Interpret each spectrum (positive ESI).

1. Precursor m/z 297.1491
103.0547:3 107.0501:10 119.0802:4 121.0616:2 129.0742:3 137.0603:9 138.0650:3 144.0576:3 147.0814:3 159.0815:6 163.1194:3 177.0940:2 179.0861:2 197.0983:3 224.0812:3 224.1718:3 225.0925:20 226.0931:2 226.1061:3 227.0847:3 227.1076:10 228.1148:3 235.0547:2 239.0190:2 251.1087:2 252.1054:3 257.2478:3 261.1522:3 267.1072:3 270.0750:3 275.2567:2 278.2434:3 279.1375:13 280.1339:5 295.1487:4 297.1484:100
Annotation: Composition C19H21O3+; not identified further. Retention 4.1 min.
Structure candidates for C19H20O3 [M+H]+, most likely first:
  Cryptotanshinone, CC1COC2=C1C(=O)C(=O)c1c2ccc2c1CCCC2(C)C 26%
  Chiricanine B, CC1(C)Oc2cc(C=Cc3ccccc3)cc(O)c2CC1O 4%
  something else 70%
Peak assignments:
  103.0547: C8H7+
  107.0501: C7H7O+
  137.0603: C8H9O2+
  144.0576: C10H8O+•
  147.0814: C10H11O+
  159.0815: C11H11O+
  179.0861: C14H11+
  224.0812: C15H12O2+•
  225.0925: C15H13O2+ (loss of C4H8O)
  227.0847: C18H11+ (loss of CH10O3)
  227.1076: C15H15O2+ (loss of C4H6O)
  228.1148: C15H16O2+•
  279.1375: C19H19O2+ (loss of H2O)
  297.1484: precursor

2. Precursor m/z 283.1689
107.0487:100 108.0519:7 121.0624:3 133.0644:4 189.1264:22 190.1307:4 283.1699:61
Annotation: Composition C19H23O2+; not identified further. Retention 4.5 min.
Structure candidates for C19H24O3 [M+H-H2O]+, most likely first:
  Centrolobol, Oc1ccc(CCCCC(O)CCc2ccc(O)cc2)cc1 10%
  something else 90%
Peak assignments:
  107.0487: C7H7O+
  133.0644: C9H9O+
  189.1264: C13H17O+ (loss of C6H6O)
  283.1699: precursor

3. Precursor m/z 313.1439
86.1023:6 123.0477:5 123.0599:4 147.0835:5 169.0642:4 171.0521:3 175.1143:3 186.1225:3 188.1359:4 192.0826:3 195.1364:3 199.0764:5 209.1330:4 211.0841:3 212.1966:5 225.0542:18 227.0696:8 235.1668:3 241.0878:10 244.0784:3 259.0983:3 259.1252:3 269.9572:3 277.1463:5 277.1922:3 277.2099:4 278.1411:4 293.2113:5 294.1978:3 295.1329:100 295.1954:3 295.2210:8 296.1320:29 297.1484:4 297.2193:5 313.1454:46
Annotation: Composition C19H21O4+; not identified further. Retention 4.3 min.
Peak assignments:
  199.0764: C13H11O2+
  225.0542: C14H9O3+ (loss of C5H12O)
  227.0696: C14H11O3+ (loss of C5H10O)
  295.1329: C19H19O3+ (loss of H2O)
  313.1454: precursor

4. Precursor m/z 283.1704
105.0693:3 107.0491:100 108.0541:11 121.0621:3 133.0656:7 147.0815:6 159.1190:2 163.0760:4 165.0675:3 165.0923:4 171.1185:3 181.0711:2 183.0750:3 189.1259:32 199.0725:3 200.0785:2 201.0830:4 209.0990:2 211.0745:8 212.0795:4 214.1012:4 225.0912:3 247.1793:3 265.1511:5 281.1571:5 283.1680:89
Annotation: Composition C19H23O2+; not identified further. Retention 3.7 min.
Structure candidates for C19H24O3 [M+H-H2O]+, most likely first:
  Centrolobol, Oc1ccc(CCCCC(O)CCc2ccc(O)cc2)cc1 10%
  something else 90%
Peak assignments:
  107.0491: C7H7O+
  133.0656: C9H9O+
  147.0815: C10H11O+
  189.1259: C13H17O+ (loss of C6H6O)
  211.0745: C14H11O2+ (loss of C5H12)
  283.1680: precursor

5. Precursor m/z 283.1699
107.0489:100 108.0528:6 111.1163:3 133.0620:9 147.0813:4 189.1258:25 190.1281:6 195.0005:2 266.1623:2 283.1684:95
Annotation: Composition C19H23O2+; not identified further. Retention 4.4 min.
Structure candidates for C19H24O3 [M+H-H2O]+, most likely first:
  Centrolobol, Oc1ccc(CCCCC(O)CCc2ccc(O)cc2)cc1 10%
  something else 90%
Peak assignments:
  107.0489: C7H7O+
  147.0813: C10H11O+
  189.1258: C13H17O+ (loss of C6H6O)
  283.1684: precursor

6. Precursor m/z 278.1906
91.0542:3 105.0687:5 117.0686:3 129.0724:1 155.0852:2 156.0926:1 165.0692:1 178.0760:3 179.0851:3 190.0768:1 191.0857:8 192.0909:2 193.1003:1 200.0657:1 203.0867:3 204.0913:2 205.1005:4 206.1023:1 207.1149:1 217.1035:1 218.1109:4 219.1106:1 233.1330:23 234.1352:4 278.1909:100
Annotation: Composition C20H24N+; not identified further. Likely class: Dibenzocycloheptenes. Retention 4.2 min.
Peak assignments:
  91.0542: C7H7+
  105.0687: C8H9+
  117.0686: C9H9+
  155.0852: C12H11+
  179.0851: C14H11+ (loss of C6H13N)
  191.0857: C15H11+ (loss of C5H13N)
  193.1003: C15H13+ (loss of C5H11N)
  205.1005: C16H13+ (loss of C4H11N)
  233.1330: C18H17+ (loss of C2H7N)
  278.1909: precursor

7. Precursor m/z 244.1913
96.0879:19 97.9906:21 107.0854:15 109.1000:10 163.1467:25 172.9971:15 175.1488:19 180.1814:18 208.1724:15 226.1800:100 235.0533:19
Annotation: Composition C13H26NO3+; not identified further. Retention 4.2 min.
Structure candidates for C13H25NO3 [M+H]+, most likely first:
  N-Undecanoylglycine, CCCCCCCCCCC(=O)NCC(=O)O 20%
  something else 80%
Peak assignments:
  107.0854: C8H11+
  109.1000: C8H13+
  163.1467: C12H19+ (loss of CH7NO3)
  226.1800: C13H24NO2+ (loss of H2O)

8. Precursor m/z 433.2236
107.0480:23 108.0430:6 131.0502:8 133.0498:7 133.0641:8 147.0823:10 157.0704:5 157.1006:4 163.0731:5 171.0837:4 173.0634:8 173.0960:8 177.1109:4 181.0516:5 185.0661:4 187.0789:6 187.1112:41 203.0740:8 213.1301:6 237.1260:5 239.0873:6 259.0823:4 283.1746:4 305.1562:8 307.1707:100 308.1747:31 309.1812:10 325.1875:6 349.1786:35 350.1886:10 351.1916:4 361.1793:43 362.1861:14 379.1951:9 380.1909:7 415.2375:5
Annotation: Ion C24H33O7+, likely [M+H]+ of C24H32O7; structure open. Retention 3.7 min.
Peak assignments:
  107.0480: C7H7O+
  131.0502: C9H7O+
  133.0498: C5H9O4+
  133.0641: C9H9O+
  157.1006: C12H13+
  173.0960: C12H13O+
  187.1112: C13H15O+
  237.1260: C17H17O+
  307.1707: C21H23O2+
  349.1786: C23H25O3+ (loss of CH8O4)
  350.1886: C23H26O3+•
  361.1793: C24H25O3+ (loss of H8O4)
  362.1861: C24H26O3+•

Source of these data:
Species: Homo sapiens
Instrument: maXis
Preparation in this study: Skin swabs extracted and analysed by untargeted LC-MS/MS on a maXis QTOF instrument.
Clinical group: psoriasis
Material: skin swab
Project: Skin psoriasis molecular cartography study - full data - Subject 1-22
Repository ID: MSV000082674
